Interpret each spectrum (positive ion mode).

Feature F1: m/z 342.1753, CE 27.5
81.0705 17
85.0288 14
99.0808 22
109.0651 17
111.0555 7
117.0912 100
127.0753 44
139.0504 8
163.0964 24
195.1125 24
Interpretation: Peaks explained: 163.0964 C7H15O4+, 127.0753 C7H11O2+, 117.0912 C6H13O2+, 109.0651 C7H9O+, 99.0808 C6H11O+, 81.0705 C6H9+. C13H28NO9+; most likely C13H24O9 as [M+NH4]+. No structure assigned. Likely class: Fatty Acyls. (p = 0.94).

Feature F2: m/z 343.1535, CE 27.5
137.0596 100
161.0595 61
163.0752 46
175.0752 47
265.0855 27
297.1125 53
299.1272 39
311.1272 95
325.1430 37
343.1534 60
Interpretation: Fragment formulas: 311.1272 C19H19O4+, 137.0596 C8H9O2+. Ion formula C20H23O5+; adduct and structure open. (p = 1.00).

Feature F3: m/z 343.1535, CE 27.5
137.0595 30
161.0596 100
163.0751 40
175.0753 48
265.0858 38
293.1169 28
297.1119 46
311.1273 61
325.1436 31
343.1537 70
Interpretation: Ion formula C20H23O5+; adduct and structure open. (p = 1.00).

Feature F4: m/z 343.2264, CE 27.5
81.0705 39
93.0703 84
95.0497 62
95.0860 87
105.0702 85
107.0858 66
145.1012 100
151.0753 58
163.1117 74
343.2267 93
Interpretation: Main product ions: 145.1012 C11H13+, 105.0702 C8H9+, 95.0860 C7H11+. Ion formula C22H31O3+; adduct and structure open. (p = 1.00).

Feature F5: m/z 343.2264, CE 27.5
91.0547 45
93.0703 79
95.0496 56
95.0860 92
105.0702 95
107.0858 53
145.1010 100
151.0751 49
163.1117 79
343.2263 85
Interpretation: Main product ions: 145.1010 C11H13+, 105.0702 C8H9+. Ion formula C22H31O3+; adduct and structure open. (p = 1.00).

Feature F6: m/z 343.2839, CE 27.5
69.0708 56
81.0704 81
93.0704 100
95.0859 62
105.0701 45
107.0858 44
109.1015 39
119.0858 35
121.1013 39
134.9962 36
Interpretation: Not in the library, but it fragments like FA 20:3;O2 offset by +4.0313 = +H4. Ion C20H39O4+, neutral C20H38O4. Treat the relationship as a lead only.

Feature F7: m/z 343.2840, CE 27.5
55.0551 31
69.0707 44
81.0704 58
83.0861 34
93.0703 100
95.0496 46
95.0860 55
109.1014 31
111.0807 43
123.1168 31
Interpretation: Main product ions: 111.0807 C7H11O+, 95.0860 C7H11+, 93.0703 C7H9+, 83.0861 C6H11+, 81.0704 C6H9+, 69.0707 C5H9+. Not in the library, but it fragments like FA 18:1;O2 offset by +28.0313 = +C2H4. So [M+H]+ of C20H38O4. Treat the relationship as a lead only.

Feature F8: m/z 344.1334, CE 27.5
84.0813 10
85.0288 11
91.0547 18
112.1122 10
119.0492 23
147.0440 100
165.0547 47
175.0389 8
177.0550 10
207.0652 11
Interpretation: Assigned ions: 165.0547 C9H9O3+, 147.0440 C9H7O2+. C15H22NO8+; most likely C15H18O8 as [M+NH4]+. No structure assigned. (p = 0.92).
Candidates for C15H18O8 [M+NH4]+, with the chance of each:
Coumaroyl Hexoside, O=C(C=Cc1ccc(O)cc1)OC1OC(CO)C(O)C(O)C1O (0.05)
O=C(O)C=Cc1ccccc1OC1OC(CO)C(O)C(O)C1O (0.04)
O=C(C=Cc1ccccc1O)OC1OC(CO)C(O)C(O)C1O (0.04)
not listed (0.87)

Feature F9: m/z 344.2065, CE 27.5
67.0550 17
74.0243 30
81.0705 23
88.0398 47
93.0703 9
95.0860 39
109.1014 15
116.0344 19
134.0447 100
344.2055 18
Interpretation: Assigned ions: 134.0447 C4H8NO4+, 95.0860 C7H11+, 88.0398 C3H6NO2+, 74.0243 C2H4NO2+. C17H30NO6+; most likely C17H29NO6 as [M+H]+. No structure assigned. Likely class: Carboxylic acids and derivatives. (p = 0.94).
Candidates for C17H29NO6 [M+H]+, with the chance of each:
CCCC(=O)CCCCCCCCC(=O)NC(CC(=O)O)C(=O)O (in silico) (0.06)
CC(=O)CCCCCCCCCCC(=O)NC(CC(=O)O)C(=O)O (in silico) (0.06)
not listed (0.88)

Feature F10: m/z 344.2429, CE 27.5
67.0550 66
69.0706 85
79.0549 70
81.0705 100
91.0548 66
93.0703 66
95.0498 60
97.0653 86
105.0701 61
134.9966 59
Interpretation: Peaks explained: 97.0653 C6H9O+, 81.0705 C6H9+. C18H34NO5+; most likely C18H30O5 as [M+NH4]+. No structure assigned. (p = 0.92).

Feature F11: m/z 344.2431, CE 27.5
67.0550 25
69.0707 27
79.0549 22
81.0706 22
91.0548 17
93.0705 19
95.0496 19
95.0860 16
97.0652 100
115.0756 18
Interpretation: Main product ions: 97.0652 C6H9O+, 93.0705 C7H9+, 81.0706 C6H9+, 79.0549 C6H7+, 69.0707 C5H9+, 67.0550 C5H7+. C18H34NO5+; most likely C18H30O5 as [M+NH4]+. No structure assigned. (p = 0.95).

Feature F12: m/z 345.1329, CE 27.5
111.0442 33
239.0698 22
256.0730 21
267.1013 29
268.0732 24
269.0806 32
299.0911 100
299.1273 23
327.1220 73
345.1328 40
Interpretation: Assigned ions: 327.1220 C19H19O5+, 299.0911 C17H15O5+, 269.0806 C16H13O4+, 111.0442 C6H7O2+. C19H21O6+; most likely C19H20O6 as [M+H]+. No structure assigned. Likely class: 2-arylbenzofuran flavonoids. (p = 0.99).
